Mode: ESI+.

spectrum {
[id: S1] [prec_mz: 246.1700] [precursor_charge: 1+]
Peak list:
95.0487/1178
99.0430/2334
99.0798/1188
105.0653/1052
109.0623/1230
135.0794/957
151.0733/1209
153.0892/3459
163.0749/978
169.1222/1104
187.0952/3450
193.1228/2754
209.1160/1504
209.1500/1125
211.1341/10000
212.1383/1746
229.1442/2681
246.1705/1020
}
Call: Ion formula C12H24NO4+; adduct and structure open. It comes off at 138 s.
Annotated peaks: 95.0487 C6H7O+; 99.0798 C6H11O+; 169.1222 C10H17O2+ loss of C2H7NO2; 193.1228 C12H17O2+ loss of 2 H2O + NH3; 211.1341 C12H19O3+ loss of H2O + NH3; 229.1442 C12H21O4+ loss of NH3; 246.1705 precursor

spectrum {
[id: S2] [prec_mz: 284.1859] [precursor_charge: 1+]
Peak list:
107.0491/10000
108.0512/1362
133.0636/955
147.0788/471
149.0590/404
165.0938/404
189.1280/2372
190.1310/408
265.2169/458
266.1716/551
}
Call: Ion formula C15H26NO4+; adduct and structure open. It comes off at 220 s.
Annotated peaks: 107.0491 C7H7O+; 149.0590 C9H9O2+; 189.1280 C13H17O+ loss of C2H9NO3

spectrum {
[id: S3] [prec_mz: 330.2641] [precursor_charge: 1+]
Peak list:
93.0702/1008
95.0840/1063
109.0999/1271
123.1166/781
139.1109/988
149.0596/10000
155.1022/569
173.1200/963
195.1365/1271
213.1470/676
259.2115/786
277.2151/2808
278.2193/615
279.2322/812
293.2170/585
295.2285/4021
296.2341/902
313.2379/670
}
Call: Likely formula C18H32O4 ([M+NH4]+, ion C18H36NO4+). It comes off at 321 s.
Annotated peaks: 93.0702 C7H9+; 123.1166 C9H15+; 139.1109 C9H15O+; 149.0596 C9H9O2+; 277.2151 C18H29O2+ loss of 2 H2O + NH3; 295.2285 C18H31O3+ loss of H2O + NH3; 313.2379 C18H33O4+ loss of NH3

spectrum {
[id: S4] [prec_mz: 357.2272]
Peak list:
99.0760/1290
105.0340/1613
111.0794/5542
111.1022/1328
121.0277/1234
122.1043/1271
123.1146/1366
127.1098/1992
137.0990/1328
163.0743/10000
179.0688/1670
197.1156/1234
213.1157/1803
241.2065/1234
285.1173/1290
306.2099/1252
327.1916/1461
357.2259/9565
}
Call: Unassigned. It comes off at 323 s.

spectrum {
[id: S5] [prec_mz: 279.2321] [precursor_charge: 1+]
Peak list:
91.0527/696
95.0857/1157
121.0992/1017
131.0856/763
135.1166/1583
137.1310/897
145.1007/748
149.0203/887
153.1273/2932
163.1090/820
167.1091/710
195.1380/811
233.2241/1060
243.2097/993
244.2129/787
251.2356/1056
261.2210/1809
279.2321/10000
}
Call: Ion formula C18H31O2+; adduct and structure open. It comes off at 390 s.
Annotated peaks: 95.0857 C7H11+; 131.0856 C10H11+; 135.1166 C10H15+; 145.1007 C11H13+; 153.1273 C10H17O+; 195.1380 C12H19O2+ loss of C6H12; 243.2097 C18H27+ loss of 2 H2O; 251.2356 C17H31O+ loss of CO; 261.2210 C18H29O+ loss of H2O; 279.2321 precursor

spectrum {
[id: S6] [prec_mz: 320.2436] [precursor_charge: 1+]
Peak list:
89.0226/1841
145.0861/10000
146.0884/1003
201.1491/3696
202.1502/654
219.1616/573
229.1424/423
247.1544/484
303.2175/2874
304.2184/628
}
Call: Likely formula C16H30O5 ([M+NH4]+, ion C16H34NO5+). It comes off at 406 s.
Annotated peaks: 89.0226 C3H5O3+; 145.0861 C7H13O3+; 201.1491 C11H21O3+; 247.1544 C12H23O5+ loss of C4H11N; 303.2175 C16H31O5+ loss of NH3

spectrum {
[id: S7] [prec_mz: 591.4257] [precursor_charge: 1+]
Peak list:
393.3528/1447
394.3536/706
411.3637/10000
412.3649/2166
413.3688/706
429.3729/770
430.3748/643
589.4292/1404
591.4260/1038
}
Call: Likely formula C35H58O7 ([M+H]+, ion C35H59O7+). It comes off at 439 s.
Candidates for C35H58O7 [M+H]+, with the chance of each: CCC(CCC(C)C1CCC2C3C(=O)C=C4CC(OC5OC(CO)C(O)C(O)C5O)CCC4(C)C3CCC12C)C(C)C: 0.47; none of these: 0.53
Annotated peaks: 393.3528 C29H45+; 411.3637 C29H47O+; 429.3729 C29H49O2+; 591.4260 precursor

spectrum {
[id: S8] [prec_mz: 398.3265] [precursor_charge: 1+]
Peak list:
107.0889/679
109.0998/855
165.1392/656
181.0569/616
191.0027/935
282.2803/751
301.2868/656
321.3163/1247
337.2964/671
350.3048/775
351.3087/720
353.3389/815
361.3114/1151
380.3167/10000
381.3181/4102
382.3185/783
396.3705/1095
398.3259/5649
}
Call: Ion formula C23H44NO4+; adduct and structure open. It comes off at 462 s.
Annotated peaks: 282.2803 C18H36NO+; 321.3163 C22H41O+ loss of CH3NO3; 350.3048 C22H40NO2+ loss of CH4O2; 380.3167 C23H42NO3+ loss of H2O; 398.3259 precursor

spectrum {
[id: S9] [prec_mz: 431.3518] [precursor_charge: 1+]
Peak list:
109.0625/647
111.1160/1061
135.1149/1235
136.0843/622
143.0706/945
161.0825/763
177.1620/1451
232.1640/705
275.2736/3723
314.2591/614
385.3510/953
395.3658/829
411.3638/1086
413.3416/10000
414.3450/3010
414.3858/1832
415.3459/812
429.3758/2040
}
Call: Ion formula C28H47O3+; adduct and structure open. It comes off at 484 s.
Annotated peaks: 111.1160 C8H15+; 143.0706 C7H11O3+; 275.2736 C20H35+; 413.3416 C28H45O2+ loss of H2O

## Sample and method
Organism or sample type: Homo sapiens
Acquired on: maXis
Preparation in this study: Swabs of body sites and surfboard extracted; C18 reversed-phase LC-MS in positive mode on a maXis QTOF.
This injection: method: C18 reversed phase, positive mode, maXis; material: skin swab: Eye
Dataset: Surferbiome Ireland
